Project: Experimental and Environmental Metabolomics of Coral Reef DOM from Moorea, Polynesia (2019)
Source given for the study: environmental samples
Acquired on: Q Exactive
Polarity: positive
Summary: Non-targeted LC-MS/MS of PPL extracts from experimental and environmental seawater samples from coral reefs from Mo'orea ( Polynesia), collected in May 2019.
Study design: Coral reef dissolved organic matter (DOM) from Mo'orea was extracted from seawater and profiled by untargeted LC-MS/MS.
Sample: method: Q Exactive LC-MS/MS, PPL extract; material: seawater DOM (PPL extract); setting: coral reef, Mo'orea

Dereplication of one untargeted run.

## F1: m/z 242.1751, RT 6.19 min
strong (>30%): 142.0863 [C7H12NO2+] 224.1646 [C13H22NO2+ (H2O lost)] 242.1746 [C13H24NO3+ (precursor)]
medium (5-30%): 96.0808 [C6H10N+] 124.0757 [C7H10NO+] 125.0597 [C7H9O2+] 138.1277 [C9H16N+] 196.1695 [C12H22NO+ (CH2O2 lost)]
weak (<5%): 79.0544 81.0700 [C6H9+] 83.0857 [C6H11+] 93.0700 95.0856 97.0648 99.0804 [C6H11O+] 100.1121 [C6H14N+] 101.0598 107.0854 109.1012 110.1045 111.0441 114.0914 [C6H12NO+] 119.0855 121.1010 133.1012 139.0756 143.0702 147.1168 156.1385 [C9H18NO+ (C4H6O2 lost)] 165.0910 179.1065 193.1222 207.1022 207.1380 [C13H19O2+ (H2O + NH3 lost)] 225.1129 225.1482 [C13H21O3+ (NH3 lost)]
Result: Ion formula C13H24NO3+; adduct and structure open.

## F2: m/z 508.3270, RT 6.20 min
strong (>30%): 110.0964 [C7H12N+] 490.3166 [C28H44NO6+ (H2O lost)] 508.3269 [C28H46NO7+ (precursor)]
medium (5-30%): 416.3161 [C26H42NO3+ (C2H4O4 lost)] 434.3267 [C26H44NO4+ (C2H2O3 lost)] 472.3060 [C28H42NO5+ (2 H2O lost)]
weak (<5%): 79.0545 81.0337 81.0701 82.0653 91.0542 93.0699 [C7H9+] 95.0491 95.0855 105.0699 107.0855 108.0809 109.0649 112.1120 119.0855 121.0646 121.1012 123.0803 133.0648 133.1012 135.0804 145.1011 147.1169 150.1277 151.0754 161.0958 350.2692 427.1686 454.2961 462.3212 473.1700
Result: Ion formula C28H46NO7+; adduct and structure open.

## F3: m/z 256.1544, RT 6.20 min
strong (>30%): 96.0808 [C6H10N+] 114.0914 [C6H12NO+] 167.0856 [C13H11+ (H11NO4 lost)] 206.1176 [C12H16NO2+ (CH6O2 lost)] 224.1282 [C12H18NO3+ (CH4O lost)] 228.1596 [C12H22NO3+ (CO lost)]
medium (5-30%): 97.0647 [C6H9O+] 111.0441 [C6H7O2+] 129.0910 [C7H13O2+] 133.1012 [C10H13+] 137.0961 [C9H13O+] 139.0753 [C8H11O2+] 175.1119 [C12H15O+ (CH7NO3 lost)] 178.1224 [C11H16NO+ (C2H6O3 lost)] 179.1068 [C11H15O2+ (C2H7NO2 lost)] 180.1381 [C11H18NO+ (C2H4O3 lost)] 193.1223 [C12H17O2+ (CH5NO2 lost)] 203.1067 [C13H15O2+ (2 H2O + NH3 lost)] 221.1174 [C13H17O3+ (H2O + NH3 lost)] 221.1518 239.1278 [C13H19O4+ (NH3 lost)] 256.1511
weak (<5%): 83.0493 [C5H7O+] 93.0699 95.0492 95.0855 107.0856 [C8H11+] 109.0648 111.0805 [C7H11O+] 119.0855 121.1012 125.0962 [C8H13O+] 146.1173 147.1168 [C11H15+] 161.0959 [C11H13O+ (C2H9NO3 lost)] 220.1384
Result: Ion formula C13H22NO4+; adduct and structure open.

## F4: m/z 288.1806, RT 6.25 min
strong (>30%): 114.0913 [C6H12NO+] 224.1281 [C12H18NO3+ (C2H8O2 lost)] 256.1543 [C13H22NO4+ (CH4O lost)]
medium (5-30%): 96.0807 [C6H10N+] 111.0441 [C6H7O2+] 115.0753 [C6H11O2+] 121.0647 [C8H9O+] 129.0910 [C7H13O2+] 146.1175 [C7H16NO2+] 178.1226 [C11H16NO+] 206.1175 [C12H16NO2+ (C2H10O3 lost)] 228.1595 [C12H22NO3+ (C2H4O2 lost)] 288.1807 [C14H26NO5+ (precursor)]
weak (<5%): 83.0493 89.0597 93.0699 97.0648 117.0545 129.0546 133.0858 143.0703 161.0811 165.0910 180.1383 [C11H18NO+] 193.0862 253.1438 271.1541
Result: Ion formula C14H26NO5+; adduct and structure open.

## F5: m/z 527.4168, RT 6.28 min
strong (>30%): 170.1540 [C10H20NO+] 198.1489 [C11H20NO2+] 210.1490 [C12H20NO2+] 314.2804 [C17H36N3O2+] 330.2753 [C17H36N3O3+] 527.4168 [C28H55N4O5+ (precursor)]
medium (5-30%): 85.0649 [C5H9O+] 86.0965 [C5H12N+] 88.1122 [C5H14N+] 95.0493 [C6H7O+] 100.1121 [C6H14N+] 109.0647 [C7H9O+] 111.0440 [C6H7O2+] 128.0706 [C6H10NO2+] 140.0704 [C7H10NO2+] 168.1384 [C10H18NO+] 182.1540 [C11H20NO+] 196.1333 [C11H18NO2+] 209.1649 [C12H21N2O+] 214.1439 [C11H20NO3+] 227.1757 [C12H23N2O2+] 228.1597 [C12H22NO3+] 297.2538 [C17H33N2O2+] 313.2488 [C17H33N2O3+] 336.2283 337.2130 422.3016 [C25H42O5+•] 424.3174 [C23H42N3O4+] 440.3121 [C23H42N3O5+ (C5H13N lost)] 509.4061 [C28H53N4O4+ (H2O lost)]
weak (<5%): 83.0493 [C5H7O+] 93.0698 [C7H9+] 107.0855 [C8H11+] 123.0808 [C8H11O+] 135.0802 [C9H11O+] 312.2642 [C17H34N3O2+]
Result: C28H55N4O5+; most likely C28H54N4O5 as [M+H]+. No structure assigned.

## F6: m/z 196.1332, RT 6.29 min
strong (>30%): 178.1226 [C11H16NO+ (H2O lost)] 196.1331 [C11H18NO2+ (precursor)]
medium (5-30%): 150.0913 [C9H12NO+ (C2H6O lost)]
weak (<5%): 79.0545 81.0700 95.0855 105.0699 107.0855 108.0808 109.1012 122.0966 125.0597 133.0647 133.1011 136.0757 137.0598 150.1273 152.1071 161.1326 163.0990 164.1069
Result: Ion formula C11H18NO2+; adduct and structure open.

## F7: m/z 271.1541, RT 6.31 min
strong (>30%): 89.0598 [C4H9O2+] 93.0699 [C7H9+] 121.0648 [C8H9O+] 165.0911 [C10H13O2+]
medium (5-30%): 91.0542 [C7H7+] 95.0492 [C6H7O+] 95.0855 [C7H11+] 100.0757 105.0700 [C8H9+] 107.0856 [C8H11+] 109.0649 [C7H9O+] 111.0804 [C7H11O+] 119.0856 [C9H11+] 121.1012 [C9H13+] 123.0805 [C8H11O+] 133.0860 [C6H13O3+] 133.1012 [C10H13+] 135.0804 [C9H11O+] 137.0598 [C8H9O2+] 137.0963 [C9H13O+] 141.1148 147.0806 [C10H11O+] 147.1168 [C11H15+] 151.0754 [C9H11O2+] 153.0912 [C9H13O2+] 170.1540 175.1118 [C12H15O+ (C2H8O4 lost)] 179.0706 179.1068 [C11H15O2+ (C3H8O3 lost)] 193.0860 [C11H13O3+ (C3H10O2 lost)] 193.1224 [C12H17O2+ (C2H6O3 lost)] 195.1013 [C11H15O3+ (C3H8O2 lost)] 198.1489 221.1172 [C13H17O3+ (CH6O2 lost)] 235.1326 [C14H19O3+ (2 H2O lost)] 253.1422
Result: Ion formula C14H23O5+; adduct and structure open.

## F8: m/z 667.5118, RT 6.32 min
strong (>30%): 198.1488 [C11H20NO2+] 210.1489 [C12H20NO2+] 667.5117 [C35H67N6O6+ (precursor)]
medium (5-30%): 100.1121 [C6H14N+] 111.0440 [C6H7O2+] 128.0706 [C6H10NO2+] 140.0706 [C7H10NO2+] 170.1539 [C10H20NO+] 182.1539 [C11H20NO+] 209.1649 [C12H21N2O+] 226.1914 [C12H24N3O+] 227.1754 [C12H23N2O2+] 228.1595 [C12H22NO3+] 244.2020 [C12H26N3O2+] 297.2537 [C17H33N2O2+] 314.2802 [C17H36N3O2+] 326.2804 [C18H36N3O2+] 336.2282 [C18H30N3O3+] 337.2122 [C18H29N2O4+] 354.2388 [C18H32N3O4+] 424.3170 [C23H42N3O4+] 453.3436 [C24H45N4O4+] 470.3703 [C24H48N5O4+] 540.4480 [C29H58N5O4+] 580.4070 [C30H54N5O6+ (C5H13N lost)] 649.5010 [C35H65N6O5+ (H2O lost)] 650.4852 [C35H64N5O6+ (NH3 lost)]
weak (<5%): 83.0856 88.1122 [C5H14N+] 100.0757 139.0865 197.1648 309.2527 423.3327 436.3168 [C24H42N3O4+] 523.4214 [C29H55N4O4+]
Result: C35H67N6O6+; most likely C35H66N6O6 as [M+H]+. No structure assigned.

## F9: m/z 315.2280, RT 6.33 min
strong (>30%): 86.0601 [C4H8NO+] 170.1540 [C10H20NO+] 178.0863 198.1489 [C11H20NO2+]
medium (5-30%): 88.1122 [C5H14N+] 101.0598 [C5H9O2+] 150.0914 [C9H12NO+] 152.1070 [C9H14NO+] 196.0969 228.1232 [C11H18NO4+ (C5H13N lost)] 315.2281 [C16H31N2O4+ (precursor)]
weak (<5%): 85.0649 110.0603 111.0440 118.0862 152.1434 180.1384 200.1281 283.2020 297.2195
Result: C16H31N2O4+; most likely C16H30N2O4 as [M+H]+. No structure assigned.

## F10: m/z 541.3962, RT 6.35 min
strong (>30%): 100.0758 [C5H10NO+] 170.1540 [C10H20NO+] 198.1490 [C11H20NO2+] 210.1491 [C12H20NO2+] 314.2805 [C17H36N3O2+] 344.2547 [C17H34N3O4+] 424.3171 [C23H42N3O4+] 541.3963 [C28H53N4O6+ (precursor)]
medium (5-30%): 85.0650 [C5H9O+] 88.1121 [C5H14N+] 93.0700 [C7H9+] 95.0494 [C6H7O+] 95.0857 [C7H11+] 97.0648 [C6H9O+] 100.1122 [C6H14N+] 101.0599 [C5H9O2+] 107.0855 [C8H11+] 109.0651 [C7H9O+] 111.0441 [C6H7O2+] 114.0915 [C6H12NO+] 121.0649 [C8H9O+] 121.1010 [C9H13+] 123.0803 [C8H11O+] 128.0707 [C6H10NO2+] 135.0807 [C9H11O+] 151.0753 [C9H11O2+] 182.1541 [C11H20NO+] 209.1652 [C12H21N2O+] 227.1757 [C12H23N2O2+] 228.1599 [C12H22NO3+] 297.2541 [C17H33N2O2+] 327.2294 336.2294 337.2126 [C18H29N2O4+] 355.2229 [C18H31N2O5+] 523.3851 [C28H51N4O5+ (H2O lost)]
Result: C28H53N4O6+; most likely C28H52N4O6 as [M+H]+. No structure assigned.

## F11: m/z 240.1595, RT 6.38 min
strong (>30%): 240.1589 [C13H22NO3+ (precursor)]
medium (5-30%): 98.0965 [C6H12N+] 124.1122 [C8H14N+] 194.1541 [C12H20NO+ (CH2O2 lost)] 196.1696 [C12H22NO+ (CO2 lost)] 205.1224 [C13H17O2+ (H2O + NH3 lost)] 208.0968 212.1647 [C12H22NO2+ (CO lost)] 222.1489 [C13H20NO2+ (H2O lost)] 223.1329 [C13H19O3+ (NH3 lost)]
weak (<5%): 81.0700 [C6H9+] 84.0809 [C5H10N+] 93.0700 [C7H9+] 95.0856 [C7H11+] 96.0807 [C6H10N+] 97.0649 [C6H9O+] 100.0758 [C5H10NO+] 107.0856 [C8H11+] 119.0856 [C9H11+] 121.1011 [C9H13+] 123.0806 [C8H11O+] 139.0754 [C8H11O2+] 148.0754 152.1430 [C10H18N+ (C3H4O3 lost)] 159.1168 [C12H15+ (CH7NO3 lost)] 163.1117 [C11H15O+ (C2H7NO2 lost)] 176.1431 [C12H18N+ (CH2O2 + H2O lost)] 177.1273 [C12H17O+ (CH5NO2 lost)] 178.1590 [C12H20N+ (CH2O3 lost)] 180.0987 180.1375 [C11H18NO+ (C2H4O2 lost)] 204.1377 [C13H18NO+ (2 H2O lost)] 205.0864 208.1322 222.1178 223.0982
Result: Ion formula C13H22NO3+; adduct and structure open.

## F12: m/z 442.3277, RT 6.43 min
strong (>30%): 170.1539 [C10H20NO+] 198.1488 [C11H20NO2+] 210.1488 [C12H20NO2+] 424.3170 [C23H42N3O4+ (H2O lost)] 442.3275 [C23H44N3O5+ (precursor)]
medium (5-30%): 88.1121 [C5H14N+] 100.1120 [C6H14N+] 111.0440 [C6H7O2+] 128.0706 [C6H10NO2+] 140.0706 [C7H10NO2+] 182.1539 [C11H20NO+] 209.1648 [C12H21N2O+] 227.1754 [C12H23N2O2+] 228.1595 [C12H22NO3+] 245.1860 [C12H25N2O3+] 297.2535 [C17H33N2O2+] 314.2804 [C17H36N3O2+] 336.2283 337.2122 355.2226 [C18H31N2O5+ (C5H13N lost)]
weak (<5%): 82.0652 83.0857 85.0649 [C5H9O+] 100.0756 110.0600 112.0756 126.0914 139.0862 147.1168 152.1434 180.1383 192.1385 197.1649 296.2693 354.2383 407.1671
Result: C23H44N3O5+; most likely C23H43N3O5 as [M+H]+. No structure assigned.

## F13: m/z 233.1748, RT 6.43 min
strong (>30%): 81.0701 [C6H9+] 97.0649 [C6H9O+] 99.0805 [C6H11O+] 115.0754 [C6H11O2+] 157.1224 [C9H17O2+ (C3H8O2 lost)]
medium (5-30%): 75.0444 [C3H7O2+] 79.0545 [C6H7+] 101.0962 [C6H13O+] 117.0910 [C6H13O2+] 119.0855 [C9H11+] 131.0856 [C10H11+] 145.1012 [C11H13+ (CH12O4 lost)] 159.1169 173.0599 173.0963 173.1326 187.1116 205.1220 215.1065
weak (<5%): 87.0442 [C4H7O2+] 87.0806 [C5H11O+] 93.0697 95.0492 95.0856 101.0598 105.0698 [C8H9+] 107.0854 121.1013 123.0804 145.0647 159.0809 187.0756 187.1477 191.1060 215.0707 215.1419
Result: Ion formula C12H25O4+; adduct and structure open.

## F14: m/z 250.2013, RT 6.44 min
strong (>30%): 99.0805 [C6H11O+] 115.0754 [C6H11O2+] 157.1224 [C9H17O2+ (C3H11NO2 lost)] 233.1748 [C12H25O4+ (NH3 lost)]
medium (5-30%): 81.0701 [C6H9+] 97.0648 [C6H9O+] 101.0961 [C6H13O+] 117.0910 [C6H13O2+] 159.0654 173.0810 190.0853 218.0812
weak (<5%): 75.0443 79.0545 87.0441 93.0700 95.0489 95.0855 101.0598 [C5H9O2+] 105.0698 107.0854 116.0788 119.0856 122.0608 143.0701 161.0807 163.1113 175.1330 190.1210 204.1392 215.1069 215.1638 218.1152 232.0953 232.1327 233.1208
Result: C12H28NO4+; most likely C12H24O4 as [M+NH4]+. No structure assigned.

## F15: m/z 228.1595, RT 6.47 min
strong (>30%): 114.0550 [C5H8NO2+] 196.1331 [C11H18NO2+ (CH4O lost)]
medium (5-30%): 83.0856 [C6H11+] 86.0601 [C4H8NO+] 100.1121 [C6H14N+] 101.0597 [C5H9O2+] 105.0699 [C8H9+] 109.0648 [C7H9O+] 113.0597 [C6H9O2+] 119.0855 [C9H11+] 129.0546 [C6H9O3+ (C6H13N lost)] 135.0804 [C9H11O+ (C3H11NO2 lost)] 147.1168 [C11H15+ (CH7NO3 lost)] 151.1117 [C10H15O+ (C2H7NO2 lost)] 168.1383 [C10H18NO+ (C2H4O2 lost)] 175.1120 [C12H15O+ (2 H2O + NH3 lost)] 175.1481 193.1223 [C12H17O2+ (H2O + NH3 lost)] 211.1329 [C12H19O3+ (NH3 lost)] 228.1592 [C12H22NO3+ (precursor)]
weak (<5%): 81.0700 85.0649 95.0491 95.0855 96.0443 101.1153 107.0855 109.1012 121.1011 123.0804 123.1167 133.1012 135.1166 165.1273 193.1584 210.1680
Result: Ion formula C12H22NO3+; adduct and structure open.

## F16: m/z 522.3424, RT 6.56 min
strong (>30%): 110.0965 [C7H12N+] 504.3324 [C29H46NO6+ (H2O lost)] 522.3430 [C29H48NO7+ (precursor)]
medium (5-30%): 93.0699 [C7H9+] 448.3425 [C27H46NO4+ (C2H2O3 lost)] 486.3220 [C29H44NO5+ (2 H2O lost)]
weak (<5%): 79.0545 81.0336 81.0701 82.0653 91.0542 95.0492 95.0855 105.0701 107.0856 109.0649 [C7H9O+] 119.0854 121.0649 121.1013 123.0807 133.1012 135.0805 145.1010 150.1278 151.0756 154.1230 157.1014 161.0962 210.1490 [C12H20NO2+] 337.2124 430.3319 [C27H44NO3+ (C2H4O4 lost)] 441.1861 468.3118 469.1721 476.3374 487.1864
Result: Ion formula C29H48NO7+; adduct and structure open.

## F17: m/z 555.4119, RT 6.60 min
strong (>30%): 114.0914 [C6H12NO+] 170.1539 [C10H20NO+] 198.1488 [C11H20NO2+] 210.1489 [C12H20NO2+] 358.2701 [C18H36N3O4+] 555.4118 [C29H55N4O6+ (precursor)]
medium (5-30%): 88.1121 [C5H14N+] 100.1121 [C6H14N+] 111.0441 [C6H7O2+] 128.0706 [C6H10NO2+] 182.1540 [C11H20NO+] 209.1649 [C12H21N2O+] 227.1755 [C12H23N2O2+] 228.1595 [C12H22NO3+] 242.1388 [C12H20NO4+] 297.2538 [C17H33N2O2+] 314.2803 [C17H36N3O2+] 336.2283 [C18H30N3O3+] 337.2123 [C18H29N2O4+] 341.2438 [C18H33N2O4+] 424.3171 [C23H42N3O4+] 468.3072 [C24H42N3O6+ (C5H13N lost)] 537.4009 [C29H53N4O5+ (H2O lost)]
weak (<5%): 83.0856 85.0648 96.0807 100.0757 110.0601 139.0865 140.0706 197.1647 224.1284 226.1913 [C12H24N3O+] 340.2597 355.2230 [C18H31N2O5+] 423.3324
Result: C29H55N4O6+; most likely C29H54N4O6 as [M+H]+. No structure assigned.

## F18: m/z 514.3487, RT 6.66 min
strong (>30%): 114.0913 [C6H12NO+] 210.1488 [C12H20NO2+] 514.3486 [C26H48N3O7+ (precursor)]
medium (5-30%): 96.0807 [C6H10N+] 100.1120 [C6H14N+] 111.0440 [C6H7O2+] 128.0706 [C6H10NO2+] 129.0909 [C7H13O2+] 178.1226 [C11H16NO+] 182.1539 [C11H20NO+] 206.1176 [C12H16NO2+] 209.1649 [C12H21N2O+] 224.1282 [C12H18NO3+] 227.1754 [C12H23N2O2+] 228.1595 [C12H22NO3+] 242.1751 [C13H24NO3+] 256.1543 [C13H22NO4+] 259.2017 [C13H27N2O3+] 337.2122 [C18H29N2O4+] 355.2592 [C19H35N2O4+] 369.2385 [C19H33N2O5+] 482.3224 [C25H44N3O6+ (CH4O lost)] 496.3384 [C26H46N3O6+ (H2O lost)]
weak (<5%): 83.0856 97.0648 99.0440 100.0757 112.0757 140.0706 [C7H10NO2+] 146.1175 147.1170 180.1382 215.1275 336.2285 354.2754 [C19H36N3O3+] 372.2854 [C19H38N3O4+]
Result: C26H48N3O7+; most likely C26H47N3O7 as [M+H]+. No structure assigned.
Structure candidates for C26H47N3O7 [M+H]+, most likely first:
COC(=O)CCCCCNC(=O)CCCCCNC(=O)CCCCCNC(=O)CCCCC(=O)OC 0.46
something else 0.54
